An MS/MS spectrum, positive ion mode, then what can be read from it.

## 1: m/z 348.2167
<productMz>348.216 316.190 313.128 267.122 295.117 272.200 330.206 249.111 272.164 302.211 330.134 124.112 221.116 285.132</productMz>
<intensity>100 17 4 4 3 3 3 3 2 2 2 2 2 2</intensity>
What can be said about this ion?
Composition C20H30NO4+; not identified further. Observed at 277 s.
Annotated peaks: 124.112 C8H14N+; 221.116 C13H17O3+; 249.111 C14H17O4+; 272.164 C17H22NO2+; 272.200 C18H26NO+; 302.211 C19H28NO2+; 316.190 C19H26NO3+; 330.206 C20H28NO3+; 348.216 C20H30NO4+ (precursor)
